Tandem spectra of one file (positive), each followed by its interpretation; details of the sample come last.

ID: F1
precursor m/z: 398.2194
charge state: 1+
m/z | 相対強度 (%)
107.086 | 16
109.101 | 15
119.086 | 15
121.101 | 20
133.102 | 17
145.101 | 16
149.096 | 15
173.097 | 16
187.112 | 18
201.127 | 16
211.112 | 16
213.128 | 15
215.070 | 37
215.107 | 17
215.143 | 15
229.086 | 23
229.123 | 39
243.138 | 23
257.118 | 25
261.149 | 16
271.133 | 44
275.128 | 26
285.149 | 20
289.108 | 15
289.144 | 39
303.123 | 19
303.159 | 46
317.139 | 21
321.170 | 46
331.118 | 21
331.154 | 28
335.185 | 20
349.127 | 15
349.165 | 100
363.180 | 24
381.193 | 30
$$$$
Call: C20H32NO7+; most likely C20H28O7 as [M+NH4]+. No structure assigned. Estimated probability 0.98. RT = 5.0 min.
Fragment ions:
107.086 C8H11+
109.101 C8H13+
119.086 C9H11+
121.101 C9H13+
133.102 C10H13+
145.101 C11H13+
149.096 C10H13O+
173.097 C12H13O+
187.112 C13H15O+
201.127 C14H17O+
211.112 C15H15O+
213.128 C15H17O+
215.070 C13H11O3+
215.107 C14H15O2+
215.143 C15H19O+
261.149 C16H21O3+
271.133 C17H19O3+
285.149 C18H21O3+
289.144 C17H21O4+
303.123 C17H19O5+ (loss of C3H13NO2)
303.159 C18H23O4+ (loss of C2H9NO3)
317.139 C18H21O5+ (loss of C2H11NO2)
321.170 C18H25O5+ (loss of C2H7NO2)
331.154 C19H23O5+ (loss of CH9NO2)
335.185 C19H27O5+ (loss of CH5NO2)
349.165 C19H25O6+ (loss of CH7NO)
363.180 C20H27O6+ (loss of H2O + NH3)
381.193 C20H29O7+ (loss of NH3)

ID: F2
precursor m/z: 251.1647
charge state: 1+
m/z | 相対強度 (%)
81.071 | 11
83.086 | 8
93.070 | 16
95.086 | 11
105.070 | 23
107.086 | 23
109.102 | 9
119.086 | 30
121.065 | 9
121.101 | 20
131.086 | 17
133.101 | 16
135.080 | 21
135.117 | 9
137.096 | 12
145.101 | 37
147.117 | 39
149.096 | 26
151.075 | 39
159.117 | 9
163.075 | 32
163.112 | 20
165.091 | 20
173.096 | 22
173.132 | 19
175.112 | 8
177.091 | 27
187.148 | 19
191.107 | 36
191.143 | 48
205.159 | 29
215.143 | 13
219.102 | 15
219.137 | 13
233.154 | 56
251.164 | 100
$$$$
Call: C15H23O3+; most likely C15H22O3 as [M+H]+. No structure assigned. Estimated probability 0.79. RT = 5.0 min.
Fragment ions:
81.071 C6H9+
83.086 C6H11+
93.070 C7H9+
95.086 C7H11+
105.070 C8H9+
107.086 C8H11+
109.102 C8H13+
119.086 C9H11+
121.065 C8H9O+
121.101 C9H13+
131.086 C10H11+
133.101 C10H13+
135.080 C9H11O+
135.117 C10H15+
137.096 C9H13O+
145.101 C11H13+
147.117 C11H15+
149.096 C10H13O+
151.075 C9H11O2+
159.117 C12H15+ (loss of C3H8O3)
163.075 C10H11O2+ (loss of C5H12O)
163.112 C11H15O+ (loss of C4H8O2)
165.091 C10H13O2+ (loss of C5H10O)
173.096 C12H13O+ (loss of C3H10O2)
173.132 C13H17+ (loss of C2H6O3)
175.112 C12H15O+ (loss of C3H8O2)
177.091 C11H13O2+ (loss of C4H10O)
187.148 C14H19+ (loss of CH2O2 + H2O)
191.107 C12H15O2+ (loss of C3H8O)
191.143 C13H19O+ (loss of C2H4O2)
205.159 C14H21O+ (loss of CH2O2)
215.143 C15H19O+ (loss of 2 H2O)
233.154 C15H21O2+ (loss of H2O)
251.164 precursor

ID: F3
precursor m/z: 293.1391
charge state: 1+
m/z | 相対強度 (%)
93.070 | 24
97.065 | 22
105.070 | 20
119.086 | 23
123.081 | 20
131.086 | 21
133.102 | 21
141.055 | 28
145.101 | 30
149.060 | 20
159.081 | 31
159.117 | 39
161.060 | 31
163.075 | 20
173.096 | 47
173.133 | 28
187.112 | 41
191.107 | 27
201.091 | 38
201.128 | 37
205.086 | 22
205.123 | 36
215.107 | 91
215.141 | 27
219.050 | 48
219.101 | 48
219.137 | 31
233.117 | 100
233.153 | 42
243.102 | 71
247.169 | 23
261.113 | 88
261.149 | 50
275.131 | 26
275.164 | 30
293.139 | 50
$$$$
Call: Ion formula C16H21O5+; adduct and structure open. Estimated probability 1.00. RT = 5.0 min.
Fragment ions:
93.070 C7H9+
97.065 C6H9O+
105.070 C8H9+
119.086 C9H11+
123.081 C8H11O+
131.086 C10H11+
133.102 C10H13+
141.055 C7H9O3+
145.101 C11H13+
149.060 C9H9O2+
159.081 C11H11O+
159.117 C12H15+
161.060 C10H9O2+
163.075 C10H11O2+
173.096 C12H13O+
173.133 C13H17+
187.112 C13H15O+
191.107 C12H15O2+
201.091 C13H13O2+ (loss of C3H8O3)
201.128 C14H17O+ (loss of C2H4O4)
205.086 C12H13O3+ (loss of C4H8O2)
205.123 C13H17O2+ (loss of C3H4O3)
215.107 C14H15O2+ (loss of C2H6O3)
219.101 C13H15O3+ (loss of C3H6O2)
233.117 C14H17O3+ (loss of C2H4O2)
243.102 C15H15O3+ (loss of CH6O2)
261.113 C15H17O4+ (loss of CH4O)
293.139 precursor

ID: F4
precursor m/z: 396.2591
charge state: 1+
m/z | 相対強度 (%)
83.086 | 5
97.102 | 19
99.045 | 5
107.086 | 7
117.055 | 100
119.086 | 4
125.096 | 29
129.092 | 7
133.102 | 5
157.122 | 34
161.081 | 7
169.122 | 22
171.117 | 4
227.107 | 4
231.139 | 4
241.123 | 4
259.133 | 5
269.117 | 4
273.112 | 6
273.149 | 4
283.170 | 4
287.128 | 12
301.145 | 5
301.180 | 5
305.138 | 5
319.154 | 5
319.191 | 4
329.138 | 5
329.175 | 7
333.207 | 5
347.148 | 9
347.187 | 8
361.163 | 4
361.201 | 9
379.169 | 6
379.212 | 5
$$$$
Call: C18H38NO8+; most likely C18H34O8 as [M+NH4]+. No structure assigned. Likely class: Carboxylic acids and derivatives. Estimated probability 0.98. RT = 5.1 min.
Fragment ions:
83.086 C6H11+
97.102 C7H13+
99.045 C5H7O2+
107.086 C8H11+
117.055 C5H9O3+
125.096 C8H13O+
129.092 C7H13O2+
133.102 C10H13+
157.122 C9H17O2+
161.081 C7H13O4+
169.122 C10H17O2+

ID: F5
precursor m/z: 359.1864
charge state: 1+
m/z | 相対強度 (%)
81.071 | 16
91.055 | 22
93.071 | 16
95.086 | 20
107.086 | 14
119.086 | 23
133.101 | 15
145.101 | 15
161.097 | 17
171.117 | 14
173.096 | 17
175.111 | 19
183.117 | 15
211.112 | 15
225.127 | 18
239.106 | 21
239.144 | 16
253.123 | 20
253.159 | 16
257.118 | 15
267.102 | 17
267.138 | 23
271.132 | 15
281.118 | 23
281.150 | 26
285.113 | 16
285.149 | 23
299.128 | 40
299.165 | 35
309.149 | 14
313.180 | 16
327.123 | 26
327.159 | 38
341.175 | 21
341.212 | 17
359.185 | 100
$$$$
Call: Ion formula C21H27O5+; adduct and structure open. Possibly formed in the source. Estimated probability 0.99. RT = 5.1 min.
Fragment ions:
81.071 C6H9+
91.055 C7H7+
93.071 C7H9+
95.086 C7H11+
107.086 C8H11+
119.086 C9H11+
133.101 C10H13+
145.101 C11H13+
161.097 C11H13O+
171.117 C13H15+
173.096 C12H13O+
175.111 C12H15O+
183.117 C14H15+
211.112 C15H15O+
225.127 C16H17O+
239.144 C17H19O+
253.123 C17H17O2+
253.159 C18H21O+
257.118 C16H17O3+
267.138 C18H19O2+ (loss of C3H8O3)
271.132 C17H19O3+ (loss of C4H8O2)
281.118 C18H17O3+ (loss of C3H10O2)
285.113 C17H17O4+ (loss of C4H10O)
285.149 C18H21O3+ (loss of C3H6O2)
299.128 C18H19O4+ (loss of C3H8O)
299.165 C19H23O3+ (loss of C2H4O2)
309.149 C20H21O3+ (loss of CH6O2)
313.180 C20H25O3+ (loss of CH2O2)
327.159 C20H23O4+ (loss of CH4O)
341.175 C21H25O4+ (loss of H2O)
359.185 precursor

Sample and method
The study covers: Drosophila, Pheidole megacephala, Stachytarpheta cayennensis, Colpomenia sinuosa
Acquired on: Q Exactive
Method: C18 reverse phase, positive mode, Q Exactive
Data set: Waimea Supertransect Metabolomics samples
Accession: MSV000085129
